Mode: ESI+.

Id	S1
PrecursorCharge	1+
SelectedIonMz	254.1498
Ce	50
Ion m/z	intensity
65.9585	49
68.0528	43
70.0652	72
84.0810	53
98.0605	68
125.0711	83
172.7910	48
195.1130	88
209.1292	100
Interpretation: Ion formula C12H20N3O3+; adduct and structure open. Likely class: Carboxylic acids and derivatives. RT 19.3 min.
Peaks: 209.1292 = C11H17N2O2+ (CH3NO lost); 195.1130 = C10H15N2O2+ (C2H5NO lost); 125.0711 = C6H9N2O+ (C6H11NO2 lost); 98.0605 = C5H8NO+ (C7H12N2O2 lost); 84.0810 = C5H10N+ (C7H10N2O3 lost); 70.0652 = C4H8N+ (C8H12N2O3 lost)

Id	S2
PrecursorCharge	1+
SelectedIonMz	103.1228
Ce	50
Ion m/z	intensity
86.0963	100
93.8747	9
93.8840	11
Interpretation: C5H15N2+; most likely C5H14N2 as [M+H]+. No structure assigned. Likely class: Organonitrogen compounds. RT 19.6 min.
Chance of each structure for C5H14N2 [M+H]+: Dimethylaminopropylamine, CN(C)CCCN: 0.30; Cadaverine, NCCCCCN: 0.07; not listed: 0.63
Peaks: 86.0963 = C5H12N+ (NH3 lost)

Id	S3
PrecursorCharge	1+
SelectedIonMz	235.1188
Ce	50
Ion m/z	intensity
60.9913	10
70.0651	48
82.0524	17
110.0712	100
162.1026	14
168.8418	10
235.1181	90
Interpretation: Ion formula C11H15N4O2+; adduct and structure open. Likely class: Carboxylic acids and derivatives. RT 19.7 min.
Peaks: 235.1181 = C11H15N4O2+ (precursor); 162.1026 = C9H12N3+ (C2H3NO2 lost); 110.0712 = C5H8N3+ (C6H7NO2 lost); 70.0651 = C4H8N+ (C7H7N3O2 lost)

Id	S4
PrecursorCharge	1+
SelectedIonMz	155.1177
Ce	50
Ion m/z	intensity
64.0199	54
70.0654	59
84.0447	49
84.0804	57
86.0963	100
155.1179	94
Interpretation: Ion formula C8H15N2O+; adduct and structure open. RT 19.8 min.
Peaks: 155.1179 = C8H15N2O+ (precursor); 86.0963 = C5H12N+ (C3H3NO lost); 84.0804 = C5H10N+ (C3H5NO lost); 84.0447 = C4H6NO+ (C4H9N lost); 70.0654 = C4H8N+ (C4H7NO lost)

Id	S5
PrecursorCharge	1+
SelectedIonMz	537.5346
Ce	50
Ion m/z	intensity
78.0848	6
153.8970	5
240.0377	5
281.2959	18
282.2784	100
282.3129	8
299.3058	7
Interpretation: C34H69N2O2+; most likely C34H68N2O2 as [M+H]+. No structure assigned. Likely class: Fatty Acyls. RT 19.8 min.
Chance of each structure for C34H68N2O2 [M+H]+: N-[2-(hexadecanoylamino)ethyl]hexadecanamide, CCCCCCCCCCCCCCCC(=O)NCCNC(=O)CCCCCCCCCCCCCCC: 0.55; 2-hexyl-N-[2-(2-hexyldecanoylamino)ethyl]decanamide, CCCCCCCCC(CCCCCC)C(=O)NCCNC(=O)C(CCCCCC)CCCCCCCC: 0.04; not listed: 0.41
Peaks: 299.3058 = C18H39N2O+; 282.2784 = C18H36NO+

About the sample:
Organism or sample type: Escherichia coli
Instrument: Thermo Orbitrap Exploris 240
Time: 4 h
Material: culture supernatant
Treatment: untreated growth control
Strain: clinical isolate
Data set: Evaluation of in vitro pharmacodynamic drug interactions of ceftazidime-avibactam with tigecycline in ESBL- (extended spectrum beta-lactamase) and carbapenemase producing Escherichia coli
